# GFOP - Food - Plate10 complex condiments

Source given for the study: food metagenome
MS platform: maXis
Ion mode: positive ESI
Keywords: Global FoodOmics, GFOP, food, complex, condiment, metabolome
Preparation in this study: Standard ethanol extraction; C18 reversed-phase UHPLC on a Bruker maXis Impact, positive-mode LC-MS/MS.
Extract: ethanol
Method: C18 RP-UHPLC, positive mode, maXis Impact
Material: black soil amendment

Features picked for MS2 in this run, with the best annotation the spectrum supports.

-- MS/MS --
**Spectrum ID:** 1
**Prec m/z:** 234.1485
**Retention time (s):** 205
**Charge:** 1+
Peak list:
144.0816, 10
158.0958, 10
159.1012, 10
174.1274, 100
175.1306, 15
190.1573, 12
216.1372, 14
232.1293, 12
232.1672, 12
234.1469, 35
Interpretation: Composition C14H20NO2+; not identified further.
Assigned peaks: 144.0816: C10H10N+ (C4H10O2 lost) | 158.0958: C11H12N+ (C3H8O2 lost) | 174.1274: C12H16N+ (C2H4O2 lost) | 216.1372: C14H18NO+ (H2O lost) | 234.1469: precursor

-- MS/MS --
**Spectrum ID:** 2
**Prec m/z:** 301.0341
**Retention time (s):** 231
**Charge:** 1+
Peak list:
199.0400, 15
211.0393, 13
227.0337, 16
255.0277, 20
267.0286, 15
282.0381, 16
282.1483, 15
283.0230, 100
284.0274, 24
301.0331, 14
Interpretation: Composition C15H9O7+; not identified further.
Assigned peaks: 199.0400: C12H7O3+ (C3H2O4 lost) | 211.0393: C13H7O3+ (C2H2O4 lost) | 227.0337: C13H7O4+ (C2H2O3 lost) | 301.0331: precursor

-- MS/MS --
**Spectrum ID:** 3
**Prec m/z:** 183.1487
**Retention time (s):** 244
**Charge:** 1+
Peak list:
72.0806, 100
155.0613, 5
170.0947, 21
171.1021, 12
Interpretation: C10H19N2O+; most likely C10H18N2O as [M+H]+. No structure assigned.
Assigned peaks: 72.0806: C4H10N+ (C6H9NO lost)

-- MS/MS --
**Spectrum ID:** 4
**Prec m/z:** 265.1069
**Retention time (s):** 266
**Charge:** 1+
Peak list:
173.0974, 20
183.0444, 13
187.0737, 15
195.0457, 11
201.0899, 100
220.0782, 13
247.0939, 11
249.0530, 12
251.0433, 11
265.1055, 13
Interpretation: Composition C14H17O5+; not identified further.
Assigned peaks: 183.0444: C12H7O2+ (C2H10O3 lost) | 201.0899: C13H13O2+ (CH2O2 + H2O lost) | 265.1055: precursor

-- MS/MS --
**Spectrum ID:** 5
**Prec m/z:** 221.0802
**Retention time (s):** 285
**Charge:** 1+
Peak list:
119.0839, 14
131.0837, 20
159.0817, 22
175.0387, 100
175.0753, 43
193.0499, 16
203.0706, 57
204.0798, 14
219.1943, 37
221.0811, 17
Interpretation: Composition C12H13O4+; not identified further.
Assigned peaks: 175.0387: C10H7O3+ (C2H6O lost) | 175.0753: C11H11O2+ (CH2O2 lost) | 193.0499: C10H9O4+ (C2H4 lost) | 203.0706: C12H11O3+ (H2O lost) | 221.0811: precursor

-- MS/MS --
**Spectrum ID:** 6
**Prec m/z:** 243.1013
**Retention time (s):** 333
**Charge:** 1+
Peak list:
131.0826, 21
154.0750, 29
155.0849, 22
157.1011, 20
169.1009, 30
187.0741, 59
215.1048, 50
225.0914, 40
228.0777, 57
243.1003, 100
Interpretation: Composition C15H15O3+; not identified further.
Assigned peaks: 155.0849: C12H11+ (C3H4O3 lost) | 157.1011: C12H13+ (C3H2O3 lost) | 169.1009: C13H13+ (C2H2O3 lost) | 187.0741: C12H11O2+ (C3H4O lost) | 225.0914: C15H13O2+ (H2O lost) | 228.0777: C14H12O3+• | 243.1003: precursor
Structure candidates for C15H14O3 [M+H]+, most likely first: Dunnione, (S)-, CC1OC2=C(C(=O)C(=O)c3ccccc32)C1(C)C (0.46) | 1,5,8-trimethyl-1,2-dihydrobenzo[e][1]benzofuran-6,7-dione, CC1=Cc2c(c(C)cc3c2C(C)CO3)C(=O)C1=O (0.12) | CC1=C2OCC(C)c3ccc(C)c(c32)C(=O)C1=O (0.11) | none of these (0.31)

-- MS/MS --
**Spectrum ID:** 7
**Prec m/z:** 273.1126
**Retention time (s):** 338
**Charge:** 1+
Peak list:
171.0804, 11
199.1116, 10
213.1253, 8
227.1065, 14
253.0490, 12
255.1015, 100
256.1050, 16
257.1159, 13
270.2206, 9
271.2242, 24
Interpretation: C16H17O4+; most likely C16H16O4 as [M+H]+. No structure assigned.
Assigned peaks: 171.0804: C12H11O+ (C4H6O3 lost) | 199.1116: C14H15O+ (C2H2O3 lost) | 227.1065: C15H15O2+ (CH2O2 lost) | 255.1015: C16H15O3+ (H2O lost)

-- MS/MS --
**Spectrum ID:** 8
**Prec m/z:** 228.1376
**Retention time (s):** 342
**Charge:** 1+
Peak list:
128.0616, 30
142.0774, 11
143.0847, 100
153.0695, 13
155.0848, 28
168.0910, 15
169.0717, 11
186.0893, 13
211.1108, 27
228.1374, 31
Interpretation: Composition C15H18NO+; not identified further.
Assigned peaks: 128.0616: C10H8+• | 142.0774: C11H10+• | 143.0847: C11H11+ (C4H7NO lost) | 153.0695: C12H9+ (C3H9NO lost) | 155.0848: C12H11+ (C3H7NO lost) | 211.1108: C15H15O+ (NH3 lost) | 228.1374: precursor

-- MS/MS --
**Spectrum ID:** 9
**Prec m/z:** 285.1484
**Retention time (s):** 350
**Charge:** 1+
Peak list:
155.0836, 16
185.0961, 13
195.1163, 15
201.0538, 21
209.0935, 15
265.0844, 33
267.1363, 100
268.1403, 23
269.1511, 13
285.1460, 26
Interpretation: Composition C18H21O3+; not identified further.
Assigned peaks: 185.0961: C13H13O+ (C5H8O2 lost) | 195.1163: C15H15+ (C3H6O3 lost) | 201.0538: C12H9O3+ (C6H12 lost) | 267.1363: C18H19O2+ (H2O lost) | 285.1460: precursor

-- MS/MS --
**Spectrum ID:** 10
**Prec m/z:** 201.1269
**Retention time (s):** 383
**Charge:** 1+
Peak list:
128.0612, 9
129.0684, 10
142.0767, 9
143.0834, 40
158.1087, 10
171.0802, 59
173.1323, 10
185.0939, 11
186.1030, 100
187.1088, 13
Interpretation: Composition C14H17O+; not identified further.
Assigned peaks: 171.0802: C12H11O+ (C2H6 lost) | 173.1323: C13H17+ (CO lost) | 186.1030: C13H14O+•
Structure candidates for C14H18O2 [M+H-H2O]+, most likely first: Pterosin B, Cc1cc2c(c(C)c1CCO)C(=O)C(C)C2 (0.19) | Cc1cc2c(c(C)c1CO)C(=O)C(C)(C)C2 (in silico) (0.07) | none of these (0.74)

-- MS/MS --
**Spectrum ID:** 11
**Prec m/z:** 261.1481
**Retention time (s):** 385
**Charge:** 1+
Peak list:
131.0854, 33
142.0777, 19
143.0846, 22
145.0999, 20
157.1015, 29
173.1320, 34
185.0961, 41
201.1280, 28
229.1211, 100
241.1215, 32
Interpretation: Composition C16H21O3+; not identified further.
Assigned peaks: 131.0854: C10H11+ (C6H10O3 lost) | 142.0777: C11H10+• | 143.0846: C11H11+ (C5H10O3 lost) | 157.1015: C12H13+ (C4H8O3 lost) | 173.1320: C13H17+ (C3H4O3 lost) | 185.0961: C13H13O+ (C3H8O2 lost) | 201.1280: C14H17O+ (C2H4O2 lost) | 229.1211: C15H17O2+ (CH4O lost)

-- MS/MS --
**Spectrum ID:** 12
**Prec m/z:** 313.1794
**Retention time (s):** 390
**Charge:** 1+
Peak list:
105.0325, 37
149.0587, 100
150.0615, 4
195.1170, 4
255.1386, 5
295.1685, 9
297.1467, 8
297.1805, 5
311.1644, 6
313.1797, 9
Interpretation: Composition C20H25O3+; not identified further.
Assigned peaks: 105.0325: C7H5O+ | 149.0587: C9H9O2+ (C11H16O lost) | 195.1170: C15H15+ (C5H10O3 lost) | 255.1386: C17H19O2+ (C3H6O lost) | 295.1685: C20H23O2+ (H2O lost) | 297.1467: C19H21O3+ (CH4 lost) | 313.1797: precursor

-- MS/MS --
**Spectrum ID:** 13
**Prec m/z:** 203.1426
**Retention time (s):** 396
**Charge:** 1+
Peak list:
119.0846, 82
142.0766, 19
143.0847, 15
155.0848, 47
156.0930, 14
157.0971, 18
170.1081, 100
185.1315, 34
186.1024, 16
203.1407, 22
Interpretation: Composition C14H19O+; not identified further.
Assigned peaks: 119.0846: C9H11+ (C5H8O lost) | 142.0766: C11H10+• | 143.0847: C11H11+ (C3H8O lost) | 155.0848: C12H11+ (C2H8O lost) | 156.0930: C12H12+• | 170.1081: C13H14+• | 185.1315: C14H17+ (H2O lost)

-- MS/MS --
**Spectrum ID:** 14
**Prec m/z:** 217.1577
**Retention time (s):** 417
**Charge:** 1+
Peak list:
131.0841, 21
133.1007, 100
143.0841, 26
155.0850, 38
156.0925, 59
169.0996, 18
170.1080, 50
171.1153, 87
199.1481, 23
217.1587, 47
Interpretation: Composition C15H21O+; not identified further.
Assigned peaks: 133.1007: C10H13+ (C5H8O lost) | 155.0850: C12H11+ (C3H10O lost) | 156.0925: C12H12+• | 170.1080: C13H14+• | 199.1481: C15H19+ (H2O lost) | 217.1587: precursor

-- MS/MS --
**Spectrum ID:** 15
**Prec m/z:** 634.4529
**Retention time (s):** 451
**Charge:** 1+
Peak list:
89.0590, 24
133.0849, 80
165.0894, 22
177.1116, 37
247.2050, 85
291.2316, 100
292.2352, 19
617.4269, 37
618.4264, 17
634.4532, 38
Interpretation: Formula C33H60O10, ion [M+NH4]+. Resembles Nonoxynol-9 (CCCCCCCCCc1ccc(OCCOCCOCCOCCOCCOCCOCCOCCOCCO)cc1) but not peak for peak; possibly an isomer. Class: Benzenoids > Phenol ethers.
Assigned peaks: 89.0590: C4H9O2+ | 133.0849: C6H13O3+ | 177.1116: C8H17O4+ | 247.2050: C17H27O+ | 291.2316: C19H31O2+ | 617.4269: C33H61O10+ (NH3 lost) | 634.4532: precursor

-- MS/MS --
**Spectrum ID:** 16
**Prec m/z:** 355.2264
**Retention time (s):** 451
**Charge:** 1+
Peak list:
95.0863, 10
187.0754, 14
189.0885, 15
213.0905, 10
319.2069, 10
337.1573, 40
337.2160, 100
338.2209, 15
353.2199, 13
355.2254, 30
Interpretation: Composition C23H31O3+; not identified further.
Assigned peaks: 95.0863: C7H11+ | 187.0754: C12H11O2+ (C11H20O lost) | 213.0905: C14H13O2+ (C9H18O lost) | 319.2069: C23H27O+ (2 H2O lost) | 337.2160: C23H29O2+ (H2O lost)

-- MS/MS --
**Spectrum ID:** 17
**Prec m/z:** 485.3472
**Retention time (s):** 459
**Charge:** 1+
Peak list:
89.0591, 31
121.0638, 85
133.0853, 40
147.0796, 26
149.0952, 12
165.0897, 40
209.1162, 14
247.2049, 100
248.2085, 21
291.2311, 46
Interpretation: C27H49O7+; most likely C27H48O7 as [M+H]+. No structure assigned. Class: Phenol ethers.
Assigned peaks: 121.0638: C8H9O+ | 147.0796: C10H11O+ | 149.0952: C10H13O+ | 209.1162: C12H17O3+ | 247.2049: C17H27O+ | 291.2311: C19H31O2+ (C8H18O5 lost)
Structure candidates for C27H48O7 [M+H]+, most likely first: CCCCCCCCCc1ccc(OCCOCCOCCOCCOCCOCCO)cc1 (0.44) | CCCCCCC(C)(C)c1ccc(OCCOCCOCCOCCOCCOCCO)cc1 (0.11) | CCCCCCCCCc1ccccc1OCCOCCOCCOCCOCCOCCO (0.09) | CCC(C)CCC(CC)c1ccc(OCCOCCOCCOCCOCCOCCO)cc1 (0.05) | none of these (0.31)

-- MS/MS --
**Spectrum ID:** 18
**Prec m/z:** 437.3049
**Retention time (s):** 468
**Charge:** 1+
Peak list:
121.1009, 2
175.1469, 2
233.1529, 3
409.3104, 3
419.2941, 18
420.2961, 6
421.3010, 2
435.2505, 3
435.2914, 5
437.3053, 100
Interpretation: Composition C29H41O3+; not identified further.
Assigned peaks: 121.1009: C9H13+ | 175.1469: C13H19+ | 233.1529: C15H21O2+ | 409.3104: C28H41O2+ (CO lost) | 419.2941: C29H39O2+ (H2O lost) | 437.3053: precursor

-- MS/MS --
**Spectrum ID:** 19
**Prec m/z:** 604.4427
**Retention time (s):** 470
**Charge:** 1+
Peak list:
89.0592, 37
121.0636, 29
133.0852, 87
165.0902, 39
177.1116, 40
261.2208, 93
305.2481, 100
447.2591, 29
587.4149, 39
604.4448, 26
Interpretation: C32H62NO9+; most likely C32H58O9 as [M+NH4]+. No structure assigned.
Assigned peaks: 165.0902: C10H13O2+ | 261.2208: C18H29O+ | 305.2481: C20H33O2+ | 447.2591: C22H39O9+ (C10H23N lost) | 587.4149: C32H59O9+ (NH3 lost) | 604.4448: precursor
Structure candidates for C32H58O9 [M+NH4]+, most likely first: CCCCCCCCCCc1ccc(OCCOCCOCCOCCOCCOCCOCCOCCO)cc1 (in silico) (0.07) | CCCCCCCC(C)(C)c1ccc(OCCOCCOCCOCCOCCOCCOCCOCCO)cc1 (in silico) (0.04) | none of these (0.89)

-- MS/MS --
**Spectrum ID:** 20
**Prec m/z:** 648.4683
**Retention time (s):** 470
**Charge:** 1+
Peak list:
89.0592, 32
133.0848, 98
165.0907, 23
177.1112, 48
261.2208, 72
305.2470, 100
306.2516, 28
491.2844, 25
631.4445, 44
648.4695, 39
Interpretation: C34H66NO10+; most likely C34H62O10 as [M+NH4]+. No structure assigned.
Assigned peaks: 165.0907: C10H13O2+ | 261.2208: C18H29O+ | 305.2470: C20H33O2+ | 491.2844: C24H43O10+ (C10H23N lost) | 631.4445: C34H63O10+ (NH3 lost) | 648.4695: precursor

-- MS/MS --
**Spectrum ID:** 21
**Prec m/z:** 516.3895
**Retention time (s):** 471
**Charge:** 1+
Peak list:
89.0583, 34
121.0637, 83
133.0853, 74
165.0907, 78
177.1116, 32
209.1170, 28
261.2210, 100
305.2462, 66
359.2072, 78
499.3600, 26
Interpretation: C28H54NO7+; most likely C28H50O7 as [M+NH4]+. No structure assigned.
Assigned peaks: 121.0637: C8H9O+ | 165.0907: C10H13O2+ | 209.1170: C12H17O3+ | 261.2210: C18H29O+ | 359.2072: C18H31O7+ (C10H23N lost) | 499.3600: C28H51O7+ (NH3 lost)
Structure candidates for C28H50O7 [M+NH4]+, most likely first: CCCCCCCCCCc1ccc(OCCOCCOCCOCCOCCOCCO)cc1 (0.41) | CCCCCCCC(C)(C)c1ccc(OCCOCCOCCOCCOCCOCCO)cc1 (in silico) (0.05) | none of these (0.54)

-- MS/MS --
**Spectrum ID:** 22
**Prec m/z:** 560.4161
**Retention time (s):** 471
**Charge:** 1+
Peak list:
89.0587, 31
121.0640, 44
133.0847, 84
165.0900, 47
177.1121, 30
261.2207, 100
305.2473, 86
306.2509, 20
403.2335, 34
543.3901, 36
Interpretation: C30H58NO8+; most likely C30H54O8 as [M+NH4]+. No structure assigned.
Assigned peaks: 121.0640: C8H9O+ | 165.0900: C10H13O2+ | 261.2207: C18H29O+ | 305.2473: C20H33O2+ | 403.2335: C20H35O8+ (C10H23N lost) | 543.3901: C30H55O8+ (NH3 lost)
Structure candidates for C30H54O8 [M+NH4]+, most likely first: CCCCCCCCCCc1ccc(OCCOCCOCCOCCOCCOCCOCCO)cc1 (in silico) (0.12) | none of these (0.88)

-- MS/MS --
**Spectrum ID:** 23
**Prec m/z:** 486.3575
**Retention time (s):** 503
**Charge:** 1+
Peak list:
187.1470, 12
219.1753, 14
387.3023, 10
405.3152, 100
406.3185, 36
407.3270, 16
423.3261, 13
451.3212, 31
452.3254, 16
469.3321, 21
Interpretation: C30H48NO4+; most likely C30H44O4 as [M+NH4]+. No structure assigned.
Assigned peaks: 187.1470: C14H19+ | 219.1753: C15H23O+ | 387.3023: C29H39+ (CH9NO4 lost) | 405.3152: C29H41O+ (CH7NO3 lost) | 423.3261: C29H43O2+ (CH5NO2 lost) | 451.3212: C30H43O3+ (H2O + NH3 lost) | 452.3254: C30H44O3+• | 469.3321: C30H45O4+ (NH3 lost)
Structure candidates for C30H44O4 [M+NH4]+, most likely first: Liquidambaric lactone, CC1(C)CCC23CCC4(C)C5(C)CCC6C(C)(C)C(=O)CCC6(C)C5C5OC5C4(OC2=O)C3C1 (0.18) | none of these (0.82)

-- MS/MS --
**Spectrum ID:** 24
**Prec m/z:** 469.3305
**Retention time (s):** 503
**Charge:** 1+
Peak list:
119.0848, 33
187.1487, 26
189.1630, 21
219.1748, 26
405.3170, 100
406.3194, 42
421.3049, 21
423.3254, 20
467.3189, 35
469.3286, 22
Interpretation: Composition C30H45O4+; not identified further.
Assigned peaks: 119.0848: C9H11+ | 187.1487: C14H19+ | 189.1630: C14H21+ | 219.1748: C15H23O+ | 405.3170: C29H41O+ (CH2O2 + H2O lost) | 423.3254: C29H43O2+ (CH2O2 lost) | 469.3286: precursor

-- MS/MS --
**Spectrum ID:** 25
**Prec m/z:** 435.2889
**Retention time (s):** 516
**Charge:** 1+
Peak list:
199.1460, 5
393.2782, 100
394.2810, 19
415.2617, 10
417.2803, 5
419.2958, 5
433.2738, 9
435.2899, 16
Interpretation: Composition C29H39O3+; not identified further.
Assigned peaks: 393.2782: C27H37O2+ (C2H2O lost) | 417.2803: C29H37O2+ (H2O lost) | 435.2899: precursor

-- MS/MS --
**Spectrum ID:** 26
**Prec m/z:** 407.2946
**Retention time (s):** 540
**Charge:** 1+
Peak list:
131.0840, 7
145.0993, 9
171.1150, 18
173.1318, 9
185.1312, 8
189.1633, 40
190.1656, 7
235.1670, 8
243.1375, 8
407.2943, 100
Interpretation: Composition C28H39O2+; not identified further.
Assigned peaks: 173.1318: C13H17+ | 185.1312: C14H17+ | 189.1633: C14H21+ | 243.1375: C16H19O2+ (C12H20 lost) | 407.2943: precursor

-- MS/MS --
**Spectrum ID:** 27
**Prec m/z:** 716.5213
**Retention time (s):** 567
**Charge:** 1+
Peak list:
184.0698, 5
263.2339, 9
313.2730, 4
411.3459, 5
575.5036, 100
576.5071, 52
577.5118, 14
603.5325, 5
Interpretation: Lipid: PE 34:2 (C39H74NO8P, [M+H]+).
Assigned peaks: 313.2730: C19H37O3+ | 411.3459: C25H47O4+ | 575.5036: C37H67O4+ (C2H8NO4P lost) | 576.5071: C37H68O4+•
